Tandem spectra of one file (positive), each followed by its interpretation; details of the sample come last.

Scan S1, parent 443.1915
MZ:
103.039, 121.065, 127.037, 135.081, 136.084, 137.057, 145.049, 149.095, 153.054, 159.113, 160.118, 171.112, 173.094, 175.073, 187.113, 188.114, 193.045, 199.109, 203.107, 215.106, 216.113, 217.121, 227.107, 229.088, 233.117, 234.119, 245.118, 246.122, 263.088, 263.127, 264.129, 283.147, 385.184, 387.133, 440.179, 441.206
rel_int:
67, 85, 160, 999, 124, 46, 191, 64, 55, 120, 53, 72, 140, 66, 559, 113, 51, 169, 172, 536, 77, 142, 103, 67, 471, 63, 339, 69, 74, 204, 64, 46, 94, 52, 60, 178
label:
C4H7O3+, C8H9O+, -, C9H11O+, -, -, C6H9O4+, C10H13O+, C8H9O3+, -, -, -, -, -, C13H15O+, -, -, -, C13H15O2+, C14H15O2+, -, -, C15H15O2+, -, C14H17O3+, -, C15H17O3+ (loss of C6H14O7), -, -, C15H19O4+ (loss of C6H12O6), -, -, -, -, -, -
Likely formula C21H30O10 ([M+H]+, ion C21H31O10+). Likely class: Prenol lipids. Retention time: 3.3 min.
Chance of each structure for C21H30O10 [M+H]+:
  CC(C=CC1(O)C(C)=CC(=O)CC1(C)COC1OC(CO)C(O)C(O)C1O)=CC(=O)O 0.08
  CC(C=CC1(O)C(COC2OC(CO)C(O)C(O)C2O)=CC(=O)CC1(C)C)=CC(=O)O 0.05
  other 0.87

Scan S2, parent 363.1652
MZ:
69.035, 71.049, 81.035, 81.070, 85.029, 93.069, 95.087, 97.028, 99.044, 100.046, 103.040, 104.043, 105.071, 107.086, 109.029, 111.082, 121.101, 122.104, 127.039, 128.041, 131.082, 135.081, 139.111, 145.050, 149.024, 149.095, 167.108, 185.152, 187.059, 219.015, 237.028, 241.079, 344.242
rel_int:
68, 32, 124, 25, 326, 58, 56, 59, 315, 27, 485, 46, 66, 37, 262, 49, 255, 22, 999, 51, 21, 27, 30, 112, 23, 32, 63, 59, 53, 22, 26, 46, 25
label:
-, -, -, -, C4H5O2+, C7H9+, -, C5H5O2+, C5H7O2+, -, C4H7O3+, -, -, -, C6H5O2+, -, C9H13+, -, C6H7O3+, -, -, -, -, C6H9O4+, -, -, -, -, C8H11O5+ (loss of C8H16O4), -, -, -, -
The ion is C16H27O9+. Retention time: 3.5 min.

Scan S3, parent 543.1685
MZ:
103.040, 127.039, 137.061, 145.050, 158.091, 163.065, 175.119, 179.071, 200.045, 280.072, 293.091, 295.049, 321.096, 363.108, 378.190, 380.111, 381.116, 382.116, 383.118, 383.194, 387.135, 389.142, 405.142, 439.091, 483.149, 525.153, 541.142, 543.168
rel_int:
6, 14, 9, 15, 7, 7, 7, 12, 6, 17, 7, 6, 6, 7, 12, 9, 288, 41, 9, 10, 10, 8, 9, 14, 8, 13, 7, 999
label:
-, C6H7O3+, -, C6H9O4+, -, -, -, -, -, -, -, -, -, -, -, -, C16H22NaO9+ (loss of C6H10O5), -, -, -, -, -, -, -, -, -, -, C22H32NaO14+ precursor
Likely formula C22H32O14 ([M+Na]+, ion C22H32NaO14+). Retention time: 3.0 min.

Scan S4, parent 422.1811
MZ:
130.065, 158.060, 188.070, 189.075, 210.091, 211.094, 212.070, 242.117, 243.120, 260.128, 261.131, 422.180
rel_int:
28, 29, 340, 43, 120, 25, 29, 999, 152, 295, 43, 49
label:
-, -, C11H10NO2+, -, C14H12NO+, -, -, C15H16NO2+ (loss of C6H12O6), -, C15H18NO3+ (loss of C6H10O5), -, C21H28NO8+ precursor
Likely formula C21H27NO8 ([M+H]+, ion C21H28NO8+). Likely class: Quinolines and derivatives. Retention time: 3.3 min.
Chance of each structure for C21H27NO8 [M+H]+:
  COc1c2c(nc3ccccc13)OC(C)(C)C(OC1OC(CO)C(O)C(O)C1O)C2 (in silico) 0.12
  other 0.88

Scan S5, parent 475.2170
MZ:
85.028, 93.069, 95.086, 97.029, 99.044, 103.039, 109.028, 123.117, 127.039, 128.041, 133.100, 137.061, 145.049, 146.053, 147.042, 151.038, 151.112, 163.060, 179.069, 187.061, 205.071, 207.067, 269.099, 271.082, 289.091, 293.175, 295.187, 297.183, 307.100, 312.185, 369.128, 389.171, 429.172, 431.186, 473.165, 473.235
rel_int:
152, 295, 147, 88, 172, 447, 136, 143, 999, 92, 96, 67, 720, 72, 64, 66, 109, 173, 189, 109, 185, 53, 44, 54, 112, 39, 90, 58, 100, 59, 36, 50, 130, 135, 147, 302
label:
C4H5O2+, C7H9+, C7H11+, C5H5O2+, C5H7O2+, C4H7O3+, C6H5O2+, C9H15+, C6H7O3+, -, C10H13+, -, C6H9O4+, -, -, C8H7O3+, C10H15O+, C6H11O5+, -, C8H11O5+, C8H13O6+, -, -, -, C12H17O8+ (loss of C10H18O3), -, -, -, -, -, -, -, -, -, -, -
The ion is C22H35O11+. Likely class: Saccharolipids. Retention time: 3.3 min.

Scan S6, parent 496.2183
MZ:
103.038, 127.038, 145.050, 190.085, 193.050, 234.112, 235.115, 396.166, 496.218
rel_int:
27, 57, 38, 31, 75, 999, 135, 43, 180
Unassigned. Retention time: 3.5 min.

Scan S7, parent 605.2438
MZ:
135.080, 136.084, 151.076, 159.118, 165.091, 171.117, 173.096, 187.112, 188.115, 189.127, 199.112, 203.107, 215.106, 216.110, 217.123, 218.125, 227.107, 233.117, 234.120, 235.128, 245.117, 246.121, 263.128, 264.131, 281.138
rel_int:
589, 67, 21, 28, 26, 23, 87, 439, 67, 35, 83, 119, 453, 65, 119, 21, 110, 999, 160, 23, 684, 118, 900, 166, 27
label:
C9H11O+, -, -, -, -, -, C12H13O+, C13H15O+, -, -, C14H15O+, C13H15O2+, C14H15O2+, -, C14H17O2+, -, C15H15O2+, C14H17O3+, -, -, C15H17O3+, -, C15H19O4+, -, -
The ion is C27H41O15+. Likely class: Prenol lipids. Retention time: 3.2 min.

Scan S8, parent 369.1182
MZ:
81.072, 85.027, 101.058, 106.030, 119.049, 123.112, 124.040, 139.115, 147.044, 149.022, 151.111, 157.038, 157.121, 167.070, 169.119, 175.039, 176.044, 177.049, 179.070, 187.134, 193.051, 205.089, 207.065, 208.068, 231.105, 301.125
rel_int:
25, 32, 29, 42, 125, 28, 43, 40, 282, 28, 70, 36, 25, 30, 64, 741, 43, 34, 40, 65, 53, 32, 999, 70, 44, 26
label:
-, -, -, -, C8H7O+, -, -, -, C9H7O2+, -, C10H15O+, -, -, -, -, C10H7O3+ (loss of C7H14O6), -, -, -, -, -, -, C11H11O4+ (loss of C6H10O5), -, -, -
The ion is C17H21O9+. Retention time: 2.9 min.
Chance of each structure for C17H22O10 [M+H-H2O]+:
  Sinapoylhexoside, COc1cc(C=CC(=O)OC2OC(CO)C(O)C(O)C2O)cc(OC)c1O 0.06
  COc1cc(C=CC(=O)OCC(O)C(O)C(O)C(O)C=O)cc(OC)c1O 0.04
  other 0.90

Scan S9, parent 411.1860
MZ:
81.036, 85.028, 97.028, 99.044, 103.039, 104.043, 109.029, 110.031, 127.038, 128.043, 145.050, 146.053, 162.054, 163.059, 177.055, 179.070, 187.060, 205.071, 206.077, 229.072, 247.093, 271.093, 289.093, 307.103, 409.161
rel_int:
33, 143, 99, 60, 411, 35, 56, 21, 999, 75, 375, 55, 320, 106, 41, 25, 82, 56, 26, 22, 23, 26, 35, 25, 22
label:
-, C4H5O2+, C5H5O2+, C5H7O2+, C4H7O3+, -, C6H5O2+, -, C6H7O3+, -, C6H9O4+, -, -, -, C10H9O3+, -, C8H11O5+, C8H13O6+, -, -, -, -, -, -, -
Likely formula C17H30O11 ([M+H]+, ion C17H31O11+). Likely class: Saccharolipids. Retention time: 2.9 min.
Chance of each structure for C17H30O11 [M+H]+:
  CC(O)CC(C)OC1OC(COC(=O)CC(C)(O)CC(=O)O)C(O)C(O)C1O (in silico) 0.13
  other 0.87

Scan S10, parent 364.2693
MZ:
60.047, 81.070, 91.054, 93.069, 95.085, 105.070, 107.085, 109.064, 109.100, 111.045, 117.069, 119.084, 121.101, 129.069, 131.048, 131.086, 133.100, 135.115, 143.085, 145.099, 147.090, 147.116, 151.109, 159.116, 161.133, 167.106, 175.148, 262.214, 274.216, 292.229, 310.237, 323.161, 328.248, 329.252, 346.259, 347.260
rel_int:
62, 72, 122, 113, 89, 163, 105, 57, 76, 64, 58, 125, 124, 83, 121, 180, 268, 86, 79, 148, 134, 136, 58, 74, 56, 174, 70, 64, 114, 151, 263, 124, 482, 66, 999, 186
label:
-, C6H9+, C7H7+, C7H9+, C7H11+, C8H9+, C8H11+, C7H9O+, C8H13+, C6H7O2+, C9H9+, -, C9H13+, C10H9+, -, C10H11+, -, -, C11H11+, -, -, C11H15+, -, C12H15+, C12H17+, C10H15O2+ (loss of C8H23NO4), C13H19+ (loss of C5H19NO6), -, C18H28NO+ (loss of H10O5), -, C18H32NO3+ (loss of 3 H2O), -, C18H34NO4+ (loss of 2 H2O), -, C18H36NO5+ (loss of H2O), -
Likely formula C18H37NO6 ([M+H]+, ion C18H38NO6+). Retention time: 3.1 min.
Chance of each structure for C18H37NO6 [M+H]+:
  OCCCC(O)CCCCCCCCC(O)C1NC(CO)C(O)C1O 0.23
  OCCCC(O)C(O)CCCCCCCCC1NC(CO)C(O)C1O 0.03
  OCCCCC(O)CCC(O)CCCCCC1NC(CO)C(O)C1O (in silico) 0.03
  OCCCCC(O)CCCCCCCC(O)C1NC(CO)C(O)C1O (in silico) 0.03
  other 0.68

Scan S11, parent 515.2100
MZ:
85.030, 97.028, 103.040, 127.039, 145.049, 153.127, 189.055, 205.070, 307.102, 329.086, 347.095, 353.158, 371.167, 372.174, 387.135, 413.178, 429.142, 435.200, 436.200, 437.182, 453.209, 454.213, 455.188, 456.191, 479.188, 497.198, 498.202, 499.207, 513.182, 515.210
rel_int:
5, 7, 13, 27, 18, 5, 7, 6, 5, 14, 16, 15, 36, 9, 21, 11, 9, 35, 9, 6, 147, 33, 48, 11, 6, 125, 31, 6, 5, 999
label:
-, C5H5O2+, -, C6H7O3+, C6H9O4+, -, C11H9O3+, -, -, C14H17O9+ (loss of C8H19NaO3), C12H20NaO10+ (loss of C10H16O2), C16H26NaO7+ (loss of C6H10O5), C16H28NaO8+ (loss of C6H8O4), -, -, C18H30NaO9+ (loss of C4H6O3), -, C21H32NaO8+ (loss of CH4O4), -, -, C21H34NaO9+ (loss of CH2O3), -, C20H32NaO10+ (loss of C2H4O2), -, -, C22H34NaO11+ (loss of H2O), -, -, -, C22H36NaO12+ precursor
Likely formula C22H36O12 ([M+Na]+, ion C22H36NaO12+). Retention time: 3.4 min.

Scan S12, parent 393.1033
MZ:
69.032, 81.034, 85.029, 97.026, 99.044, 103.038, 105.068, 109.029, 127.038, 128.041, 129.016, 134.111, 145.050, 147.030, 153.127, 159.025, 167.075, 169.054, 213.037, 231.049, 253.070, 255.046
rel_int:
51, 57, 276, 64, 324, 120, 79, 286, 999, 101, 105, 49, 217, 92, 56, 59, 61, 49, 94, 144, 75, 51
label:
-, C5H5O+, C4H5O2+, -, C5H7O2+, -, -, C6H5O2+, C6H7O3+, -, -, -, C6H9O4+, -, C10H17O+, -, -, -, -, C9H11O7+ (loss of C6H10O5), C12H13O6+ (loss of C3H8O6), -
The ion is C15H21O12+. Retention time: 3.3 min.

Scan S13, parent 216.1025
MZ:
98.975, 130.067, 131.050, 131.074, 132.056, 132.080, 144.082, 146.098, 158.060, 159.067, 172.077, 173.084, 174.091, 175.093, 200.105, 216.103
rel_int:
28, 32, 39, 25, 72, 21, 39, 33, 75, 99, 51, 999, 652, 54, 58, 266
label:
-, -, -, -, -, -, -, -, C10H8NO+ (loss of C3H6O), -, C11H10NO+ (loss of C2H4O), C11H11NO+•, C11H12NO+ (loss of C2H2O), -, -, C13H14NO2+ precursor
The ion is C13H14NO2+. May be an in-source fragment. Retention time: 3.0 min.

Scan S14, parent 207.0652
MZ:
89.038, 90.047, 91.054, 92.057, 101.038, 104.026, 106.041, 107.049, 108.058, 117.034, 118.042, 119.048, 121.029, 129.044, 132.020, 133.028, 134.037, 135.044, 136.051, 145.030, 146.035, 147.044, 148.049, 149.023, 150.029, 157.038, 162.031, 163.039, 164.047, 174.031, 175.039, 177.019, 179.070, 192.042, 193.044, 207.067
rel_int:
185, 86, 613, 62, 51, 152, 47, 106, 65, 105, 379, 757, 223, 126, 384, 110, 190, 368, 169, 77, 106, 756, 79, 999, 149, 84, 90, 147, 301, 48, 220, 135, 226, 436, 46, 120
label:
C7H5+ (loss of C4H6O4), -, C7H7+ (loss of C4H4O4), -, C8H5+ (loss of C3H6O4), C7H4O+•, -, C7H7O+ (loss of C4H4O3), -, C8H5O+ (loss of C3H6O3), C8H6O+•, C8H7O+ (loss of C3H4O3), C7H5O2+ (loss of C4H6O2), -, -, C8H5O2+ (loss of C3H6O2), C8H6O2+•, C8H7O2+ (loss of C3H4O2), C8H8O2+•, -, -, C9H7O2+ (loss of C2H4O2), -, C8H5O3+ (loss of C3H6O), -, -, -, C9H7O3+ (loss of C2H4O), C9H8O3+•, -, C10H7O3+ (loss of CH4O), C9H5O4+ (loss of C2H6), C10H11O3+ (loss of CO), C10H8O4+•, -, C11H11O4+ precursor
The ion is C11H11O4+. Likely class: Cinnamic acids and derivatives. Retention time: 3.1 min.

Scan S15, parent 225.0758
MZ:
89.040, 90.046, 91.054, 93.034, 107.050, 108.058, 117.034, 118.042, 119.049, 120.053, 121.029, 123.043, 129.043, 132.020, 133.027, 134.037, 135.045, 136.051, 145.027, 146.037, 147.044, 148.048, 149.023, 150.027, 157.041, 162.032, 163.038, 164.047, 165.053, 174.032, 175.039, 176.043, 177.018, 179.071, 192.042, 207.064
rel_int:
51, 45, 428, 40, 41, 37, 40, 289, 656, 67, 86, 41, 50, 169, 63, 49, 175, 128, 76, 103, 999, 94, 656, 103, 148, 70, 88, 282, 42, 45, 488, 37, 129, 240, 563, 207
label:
-, -, C7H7+ (loss of C4H6O5), C6H5O+ (loss of C5H8O4), C7H7O+ (loss of C4H6O4), -, C8H5O+ (loss of C3H8O4), C8H6O+•, C8H7O+ (loss of C3H6O4), -, C7H5O2+ (loss of C4H8O3), C7H7O2+ (loss of C4H6O3), -, -, -, -, C8H7O2+ (loss of C3H6O3), -, C9H5O2+ (loss of C2H8O3), C9H6O2+•, C9H7O2+ (loss of C2H6O3), -, C8H5O3+ (loss of C3H8O2), -, -, -, C9H7O3+ (loss of C2H6O2), C9H8O3+•, -, -, C10H7O3+ (loss of CH6O2), -, C9H5O4+ (loss of C2H8O), C10H11O3+ (loss of CH2O2), C10H8O4+•, -
Level 3: C11H12O5 | [M+H]+ | Sinapic acid or isomer | COc1cc(C=CC(=O)O)cc(OC)c1O. Compound class: Phenylpropanoids and polyketides / Cinnamic acids and derivatives. Retention time: 3.1 min.

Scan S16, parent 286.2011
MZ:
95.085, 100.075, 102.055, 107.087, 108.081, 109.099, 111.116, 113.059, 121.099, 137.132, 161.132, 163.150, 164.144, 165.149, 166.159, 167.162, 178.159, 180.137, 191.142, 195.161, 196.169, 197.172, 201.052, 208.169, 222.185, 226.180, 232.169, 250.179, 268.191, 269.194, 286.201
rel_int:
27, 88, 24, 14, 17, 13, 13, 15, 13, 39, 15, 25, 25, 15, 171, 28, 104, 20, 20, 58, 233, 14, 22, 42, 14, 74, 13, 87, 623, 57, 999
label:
C7H11+ (loss of C8H17NO4), C5H10NO+ (loss of C10H18O3), -, -, -, -, -, -, -, C10H17+ (loss of C5H11NO4), -, -, -, -, C11H20N+ (loss of C4H8O4), -, C12H20N+ (loss of C3H8O4), -, -, -, C12H22NO+ (loss of C3H6O3), -, -, C13H22NO+ (loss of C2H6O3), -, C13H24NO2+ (loss of C2H4O2), -, -, C15H26NO3+ (loss of H2O), -, C15H28NO4+ precursor
The ion is C15H28NO4+. Retention time: 3.1 min.

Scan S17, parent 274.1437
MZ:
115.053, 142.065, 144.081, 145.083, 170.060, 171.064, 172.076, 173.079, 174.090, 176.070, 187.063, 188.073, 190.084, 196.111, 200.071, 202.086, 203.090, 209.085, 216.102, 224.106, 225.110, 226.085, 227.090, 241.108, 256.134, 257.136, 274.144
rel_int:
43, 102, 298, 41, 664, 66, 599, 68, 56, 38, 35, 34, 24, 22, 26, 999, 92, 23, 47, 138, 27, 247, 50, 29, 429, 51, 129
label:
C9H7+ (loss of C7H13NO3), C10H8N+ (loss of C6H12O3), C10H10N+ (loss of C6H10O3), -, C11H8NO+ (loss of C5H12O2), -, C11H10NO+ (loss of C5H10O2), -, -, -, -, -, -, -, -, C12H12NO2+ (loss of C4H8O), -, -, C13H14NO2+ (loss of C3H6O), C15H14NO+ (loss of CH6O2), -, C14H12NO2+ (loss of C2H8O), -, -, C16H18NO2+ (loss of H2O), -, C16H20NO3+ precursor
Likely formula C16H19NO3 ([M+H]+, ion C16H20NO3+). Likely class: Quinolines and derivatives. Retention time: 3.3 min.
Chance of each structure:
  COc1c(CC2OC2(C)C)c(=O)n(C)c2ccccc12 as [M+H]+ 0.14
  Edulinine, COc1c(CC(O)C(C)(C)O)c(=O)n(C)c2ccccc12 as [M+H-H2O]+ 0.11
  Orijanone, COc1c(CC(=O)C(C)C)c(=O)n(C)c2ccccc12 as [M+H]+ 0.11
  COc1c2c(nc3c(C)cccc13)OC(C(C)(C)O)C2 as [M+H]+ (in silico) 0.06
  other 0.58

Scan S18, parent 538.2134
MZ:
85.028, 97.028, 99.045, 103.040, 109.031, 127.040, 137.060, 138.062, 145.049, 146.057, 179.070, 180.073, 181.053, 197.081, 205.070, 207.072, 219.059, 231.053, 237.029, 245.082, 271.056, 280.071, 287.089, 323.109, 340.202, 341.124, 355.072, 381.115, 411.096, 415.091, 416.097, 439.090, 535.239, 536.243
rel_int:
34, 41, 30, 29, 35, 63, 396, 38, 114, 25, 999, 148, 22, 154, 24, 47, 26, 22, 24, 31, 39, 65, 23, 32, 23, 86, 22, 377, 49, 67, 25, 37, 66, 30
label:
-, C5H5O2+, -, -, -, -, C8H9O2+, -, C6H9O4+, -, C10H11O3+, -, -, C10H13O4+, -, -, -, -, -, -, -, -, -, -, -, C16H21O8+ (loss of C6H15NO6), -, -, -, -, -, -, -, -
Likely formula C22H32O14 ([M+NH4]+, ion C22H36NO14+). Retention time: 2.9 min.

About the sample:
Source given for the study: food metagenome
Acquired on: maXis
Sample metadata: extract: ethanol-water; material: food; method: C18 reverse phase, positive ESI, maXis Impact HD
Study: GFOP - Food - Plate1-26;28
Tags: Food, Global FoodOmics, GFOP, Beverage
